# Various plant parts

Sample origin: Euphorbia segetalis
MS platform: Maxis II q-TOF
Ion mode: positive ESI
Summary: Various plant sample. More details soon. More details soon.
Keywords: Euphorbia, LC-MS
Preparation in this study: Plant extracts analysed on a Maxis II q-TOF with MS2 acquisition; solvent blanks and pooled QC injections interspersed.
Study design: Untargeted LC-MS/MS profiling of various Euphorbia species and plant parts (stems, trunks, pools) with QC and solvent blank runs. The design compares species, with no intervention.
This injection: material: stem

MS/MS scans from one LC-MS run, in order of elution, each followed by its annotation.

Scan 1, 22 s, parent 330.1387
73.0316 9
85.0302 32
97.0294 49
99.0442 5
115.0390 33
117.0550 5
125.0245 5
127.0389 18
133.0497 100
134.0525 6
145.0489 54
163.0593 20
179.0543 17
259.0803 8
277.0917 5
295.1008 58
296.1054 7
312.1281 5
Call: Ion formula C11H24NO10+; adduct and structure open. Estimated probability 0.98.
Peak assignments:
- 97.0294: C5H5O2+
- 99.0442: C5H7O2+
- 115.0390: C5H7O3+
- 117.0550: C5H9O3+
- 125.0245: C6H5O3+
- 127.0389: C6H7O3+
- 133.0497: C5H9O4+ (loss of C6H15NO6)
- 145.0489: C6H9O4+ (loss of C5H15NO6)
- 163.0593: C6H11O5+ (loss of C5H13NO5)
- 179.0543: C6H11O6+ (loss of C5H13NO4)
- 259.0803: C11H15O7+ (loss of H9NO3)
- 277.0917: C11H17O8+ (loss of 2 H2O + NH3)
- 295.1008: C11H19O9+ (loss of H2O + NH3)
- 312.1281: C11H22NO9+ (loss of H2O)

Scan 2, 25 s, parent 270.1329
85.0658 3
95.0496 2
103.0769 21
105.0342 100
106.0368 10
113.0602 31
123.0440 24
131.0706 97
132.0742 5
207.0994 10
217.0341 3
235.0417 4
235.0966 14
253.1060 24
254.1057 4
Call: Ion formula C13H20NO5+; adduct and structure open. Class: Benzene and substituted derivatives. Estimated probability 0.98.
Peak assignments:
- 103.0769: C5H11O2+ (loss of C8H9NO3)
- 105.0342: C7H5O+ (loss of C6H15NO4)
- 113.0602: C6H9O2+ (loss of C7H11NO3)
- 123.0440: C7H7O2+ (loss of C6H13NO3)
- 131.0706: C6H11O3+ (loss of C7H9NO2)
- 207.0994: C12H15O3+ (loss of CH5NO2)
- 235.0966: C13H15O4+ (loss of H2O + NH3)
- 253.1060: C13H17O5+ (loss of NH3)

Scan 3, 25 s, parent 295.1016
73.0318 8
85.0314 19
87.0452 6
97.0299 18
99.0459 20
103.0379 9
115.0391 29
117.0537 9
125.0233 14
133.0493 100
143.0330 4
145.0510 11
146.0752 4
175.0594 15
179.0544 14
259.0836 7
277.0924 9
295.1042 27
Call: Ion formula C11H19O9+; adduct and structure open. Estimated probability 0.99.
Peak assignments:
- 87.0452: C4H7O2+
- 97.0299: C5H5O2+ (loss of C6H14O7)
- 103.0379: C4H7O3+ (loss of C7H12O6)
- 115.0391: C5H7O3+ (loss of C6H12O6)
- 117.0537: C5H9O3+ (loss of C6H10O6)
- 125.0233: C6H5O3+ (loss of C5H14O6)
- 133.0493: C5H9O4+ (loss of C6H10O5)
- 145.0510: C6H9O4+ (loss of C5H10O5)
- 175.0594: C7H11O5+ (loss of C4H8O4)
- 179.0544: C6H11O6+ (loss of C5H8O3)
- 259.0836: C11H15O7+ (loss of 2 H2O)
- 277.0924: C11H17O8+ (loss of H2O)
- 295.1042: C11H19O9+ (precursor)

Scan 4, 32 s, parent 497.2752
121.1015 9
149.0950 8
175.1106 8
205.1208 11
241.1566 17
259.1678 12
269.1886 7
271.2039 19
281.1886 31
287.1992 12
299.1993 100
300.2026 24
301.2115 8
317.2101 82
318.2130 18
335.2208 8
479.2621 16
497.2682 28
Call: Ion formula probably C26H41O9+. Estimated probability 0.85.
Peak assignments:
- 121.1015: C9H13+
- 149.0950: C10H13O+
- 175.1106: C12H15O+
- 205.1208: C13H17O2+
- 241.1566: C17H21O+
- 259.1678: C17H23O2+
- 269.1886: C19H25O+
- 271.2039: C19H27O+
- 287.1992: C19H27O2+
- 299.1993: C20H27O2+ (loss of C6H14O7)
- 317.2101: C20H29O3+ (loss of C6H12O6)
- 335.2208: C20H31O4+ (loss of C6H10O5)
- 479.2621: C26H39O8+ (loss of H2O)
- 497.2682: C26H41O9+ (precursor)

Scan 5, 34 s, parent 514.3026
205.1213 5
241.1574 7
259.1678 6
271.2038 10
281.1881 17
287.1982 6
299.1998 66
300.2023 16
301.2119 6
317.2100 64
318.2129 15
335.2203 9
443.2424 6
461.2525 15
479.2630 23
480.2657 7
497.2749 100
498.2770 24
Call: Likely formula C26H40O9 ([M+NH4]+, ion C26H44NO9+). Estimated probability 0.99.
Peak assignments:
- 205.1213: C13H17O2+
- 241.1574: C17H21O+
- 259.1678: C17H23O2+
- 271.2038: C19H27O+
- 281.1881: C20H25O+
- 287.1982: C19H27O2+
- 317.2100: C20H29O3+ (loss of C6H15NO6)
- 335.2203: C20H31O4+ (loss of C6H13NO5)
- 443.2424: C26H35O6+ (loss of H9NO3)
- 461.2525: C26H37O7+ (loss of 2 H2O + NH3)
- 479.2630: C26H39O8+ (loss of H2O + NH3)
- 497.2749: C26H41O9+ (loss of NH3)

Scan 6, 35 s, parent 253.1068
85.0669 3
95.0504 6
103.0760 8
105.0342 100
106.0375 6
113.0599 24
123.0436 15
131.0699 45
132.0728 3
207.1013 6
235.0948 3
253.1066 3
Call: Ion formula C13H17O5+; adduct and structure open. Class: Benzene and substituted derivatives. Estimated probability 0.99.
Peak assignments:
- 95.0504: C6H7O+ (loss of C7H10O4)
- 103.0760: C5H11O2+ (loss of C8H6O3)
- 105.0342: C7H5O+ (loss of C6H12O4)
- 113.0599: C6H9O2+ (loss of C7H8O3)
- 123.0436: C7H7O2+ (loss of C6H10O3)
- 131.0699: C6H11O3+ (loss of C7H6O2)
- 207.1013: C12H15O3+ (loss of CH2O2)
- 253.1066: C13H17O5+ (precursor)

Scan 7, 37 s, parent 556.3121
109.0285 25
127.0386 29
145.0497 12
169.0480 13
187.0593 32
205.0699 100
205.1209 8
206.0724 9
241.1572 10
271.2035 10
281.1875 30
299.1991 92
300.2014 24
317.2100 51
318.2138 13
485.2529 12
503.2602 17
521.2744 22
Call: Likely formula C28H42O10 ([M+NH4]+, ion C28H46NO10+). Estimated probability 0.98.
Peak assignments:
- 109.0285: C6H5O2+
- 127.0386: C6H7O3+
- 145.0497: C6H9O4+
- 169.0480: C8H9O4+
- 187.0593: C8H11O5+
- 205.0699: C8H13O6+
- 205.1209: C13H17O2+
- 241.1572: C17H21O+
- 271.2035: C19H27O+
- 281.1875: C20H25O+
- 299.1991: C20H27O2+
- 317.2100: C20H29O3+
- 485.2529: C28H37O7+ (loss of H9NO3)
- 503.2602: C28H39O8+ (loss of 2 H2O + NH3)
- 521.2744: C28H41O9+ (loss of H2O + NH3)

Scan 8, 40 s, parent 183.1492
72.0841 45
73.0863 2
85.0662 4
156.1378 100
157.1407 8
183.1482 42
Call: Likely formula C10H18N2O ([M+H]+, ion C10H19N2O+). Estimated probability 0.99.
Peak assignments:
- 85.0662: C5H9O+ (loss of C5H10N2)
- 156.1378: C9H18NO+ (loss of HCN)
- 183.1482: C10H19N2O+ (precursor)
Candidates, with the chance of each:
- N-(1-cyano-2-methylpropyl)-3-methylbutanamide, CC(C)CC(=O)NC(C#N)C(C)C as [M+H]+ 0.04
- Valrocemide, CCCC(CCC)C(=O)NCC(N)=O as [M+H-H2O]+ 0.04
- N-(1-cyano-2-methylpropyl)-2,2-dimethylpropanamide, CC(C)C(C#N)NC(=O)C(C)(C)C as [M+H]+ 0.04
- none of these 0.88
